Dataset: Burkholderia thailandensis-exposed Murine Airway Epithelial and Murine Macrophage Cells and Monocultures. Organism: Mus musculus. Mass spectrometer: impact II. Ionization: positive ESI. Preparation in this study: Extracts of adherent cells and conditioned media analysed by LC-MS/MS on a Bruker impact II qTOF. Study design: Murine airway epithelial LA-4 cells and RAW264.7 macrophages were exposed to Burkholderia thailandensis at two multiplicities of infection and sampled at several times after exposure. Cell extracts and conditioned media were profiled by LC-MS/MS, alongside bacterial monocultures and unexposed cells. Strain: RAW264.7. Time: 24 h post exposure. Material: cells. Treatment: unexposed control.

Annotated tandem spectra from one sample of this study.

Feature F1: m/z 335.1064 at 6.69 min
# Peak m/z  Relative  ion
91.053  19  C7H7+ benzyl/tropylium
98.023  10  C4H4NO2+
114.037  58  C5H8NS+
160.043  100  C6H10NO2S+
176.071  91  C10H10NO2+
What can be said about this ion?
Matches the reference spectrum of Penicillin G. Formula C16H18N2O4S, ion [M+H]+, structure CC1(C)SC2C(NC(=O)Cc3ccccc3)C(=O)N2C1C(=O)O. Belongs to Organic acids and derivatives > Carboxylic acids and derivatives.

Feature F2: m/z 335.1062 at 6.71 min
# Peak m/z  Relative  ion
87.025  5  C4H7S+
91.053  19  C7H7+ benzyl/tropylium
98.023  9  C4H4NO2+
114.037  55  C5H8NS+
160.042  100  C6H10NO2S+
161.045  7
176.071  86  C10H10NO2+
177.074  10
189.069  10
Best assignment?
Putatively Penicillin G (C16H18N2O4S, [M+H]+): C1(C(=O)O)N2C(=O)C(NC(=O)Cc3ccccc3)C2SC1(C)C. Class: Organic acids and derivatives > Carboxylic acids and derivatives.

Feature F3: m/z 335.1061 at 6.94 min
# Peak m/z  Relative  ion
91.053  23  C7H7+ benzyl/tropylium
114.037  60  C5H8NS+
160.043  100  C6H10NO2S+
176.071  89  C10H10NO2+
What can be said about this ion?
[M+H]+, C16H18N2O4S, CC1(C)SC2C(NC(=O)Cc3ccccc3)C(=O)N2C1C(=O)O, Penicillin G [level 2]. Compound class: Organic acids and derivatives / Carboxylic acids and derivatives.

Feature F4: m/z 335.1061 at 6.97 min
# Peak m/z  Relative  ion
91.053  21  C7H7+ benzyl/tropylium
114.037  59  C5H8NS+
142.032  4  C6H8NOS+
160.043  100  C6H10NO2S+
176.071  88  C10H10NO2+
189.070  10
What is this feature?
C16H18N2O4S, seen as [M+H]+. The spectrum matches Penicillin G, CC1(C)SC2C(NC(=O)Cc3ccccc3)C(=O)N2C1C(=O)O (MSI level 2). Class: Carboxylic acids and derivatives.

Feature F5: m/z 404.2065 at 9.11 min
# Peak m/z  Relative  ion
69.032  5
83.049  4  C5H7O+
93.069  17  C7H9+
105.069  100  C8H9+
121.064  54  C8H9O+
267.123  11  C14H19O5+
387.180  13  C22H27O6+ (loss of NH3)
Annotation?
Likely formula C22H26O6 ([M+NH4]+, ion C22H30NO6+). (p = 0.94).
Possible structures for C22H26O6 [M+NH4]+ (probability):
  0.47 Cc1ccc(C2OC3COC(c4ccc(C)cc4)OC3C(C(O)CO)O2)cc1
  0.09 Cc1ccc(C2OCC(C(O)C(O)C3COC(c4ccc(C)cc4)O3)O2)cc1
  0.04 Cc1ccccc1C1OC2COC(c3ccccc3C)OC2C(C(O)CO)O1
  0.03 Cc1ccc(C2OCC(C3OC(c4ccc(C)cc4)OC3C(O)CO)O2)cc1
  0.37 other

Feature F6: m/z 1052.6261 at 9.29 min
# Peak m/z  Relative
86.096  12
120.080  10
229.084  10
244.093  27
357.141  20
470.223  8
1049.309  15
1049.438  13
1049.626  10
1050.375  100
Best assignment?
Not annotated.

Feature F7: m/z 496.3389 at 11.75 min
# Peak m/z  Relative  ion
86.095  22  C5H12N+
104.106  55  C5H14NO+
124.999  18  C2H6O4P+
166.062  5  C5H13NO3P+
184.073  100  C5H15NO4P+
185.076  6
496.339  60  C24H51NO7P+ (precursor)
What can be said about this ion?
[M+H]+ of LPC 16:0, C24H50NO7P (rule-based lipid annotation). The spectrum gives chain length, not branching or attachment site.

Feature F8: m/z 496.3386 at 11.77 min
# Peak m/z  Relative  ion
86.095  20  C5H12N+
104.106  55  C5H14NO+
124.999  17  C2H6O4P+
166.062  4  C5H13NO3P+
184.073  100  C5H15NO4P+
185.076  5
496.339  55  C24H51NO7P+ (precursor)
Best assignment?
Fragments are those of a lysophosphatidylcholine. Mass fits LPC 16:0, C24H50NO7P, as [M+H]+.

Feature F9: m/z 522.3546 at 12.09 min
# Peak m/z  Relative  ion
86.095  18  C5H12N+
104.106  53  C5H14NO+
124.999  14  C2H6O4P+
184.073  100  C5H15NO4P+
185.076  6
522.354  51  C26H53NO7P+ (precursor)
Best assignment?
Fragments are those of a lysophosphatidylcholine. Mass fits LPC 18:1, C26H52NO7P, as [M+H]+.

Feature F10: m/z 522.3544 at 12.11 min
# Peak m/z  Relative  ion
86.095  19  C5H12N+
104.106  52  C5H14NO+
124.999  14  C2H6O4P+
184.073  100  C5H15NO4P+
185.077  5
522.355  49  C26H53NO7P+ (precursor)
Annotation?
lysophosphatidylcholine; LPC 18:1; C26H52NO7P; [M+H]+. Double-bond position and branching are not determined.

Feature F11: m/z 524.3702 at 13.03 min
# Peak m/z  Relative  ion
86.095  16  C5H12N+
104.106  48  C5H14NO+
124.999  14  C2H6O4P+
184.073  100  C5H15NO4P+
185.076  6
524.371  42  C26H55NO7P+ (precursor)
Identity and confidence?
[M+H]+ of LPC 18:0, C26H54NO7P (rule-based lipid annotation). The spectrum gives chain length, not branching or attachment site.

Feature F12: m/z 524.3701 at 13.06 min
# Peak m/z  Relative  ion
86.095  17  C5H12N+
104.106  50  C5H14NO+
124.999  13  C2H6O4P+
184.073  100  C5H15NO4P+
524.370  40  C26H55NO7P+ (precursor)
What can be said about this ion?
lysophosphatidylcholine; LPC 18:0; C26H54NO7P; [M+H]+.

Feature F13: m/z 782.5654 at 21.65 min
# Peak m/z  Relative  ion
86.095  13  C5H12N+
146.981  60  C2H5NaO4P+
184.073  100
577.518  5
599.500  5
782.564  47  C42H82NNaO8P+ (precursor)
Best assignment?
Ion formula C42H82NNaO8P+; adduct and structure open. Class: Glycerophospholipids. (p = 0.95)

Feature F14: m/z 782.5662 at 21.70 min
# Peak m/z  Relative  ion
86.095  14  C5H12N+
146.981  58  C2H5NaO4P+
184.073  100
577.518  5
782.563  48  C42H82NNaO8P+ (precursor)
Which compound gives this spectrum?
Ion formula C42H82NNaO8P+; adduct and structure open. Class: Glycerophospholipids. (p = 0.95)

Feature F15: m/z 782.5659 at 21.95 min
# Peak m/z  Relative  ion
86.095  12  C5H12N+
146.981  50  C2H5NaO4P+
184.073  100
577.518  5
782.564  40  C42H82NNaO8P+ (precursor)
Which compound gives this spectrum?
Ion formula C42H82NNaO8P+; adduct and structure open. Class: Glycerophospholipids. (p = 0.95)

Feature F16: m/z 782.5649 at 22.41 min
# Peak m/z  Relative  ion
86.095  9  C5H12N+
146.982  42  C2H5NaO4P+
184.074  100
782.568  35  C42H82NNaO8P+ (precursor)
Identity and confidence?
Ion formula C42H82NNaO8P+; adduct and structure open. Class: Glycerophospholipids. (p = 0.95)

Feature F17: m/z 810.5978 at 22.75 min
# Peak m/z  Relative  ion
86.095  7  C5H12N+
184.073  100  C5H15NO4P+
808.580  10
810.598  16  C46H85NO8P+ (precursor)
What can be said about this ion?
Likely formula C46H84NO8P ([M+H]+, ion C46H85NO8P+). Class: Glycerophospholipids. (p = 0.92)
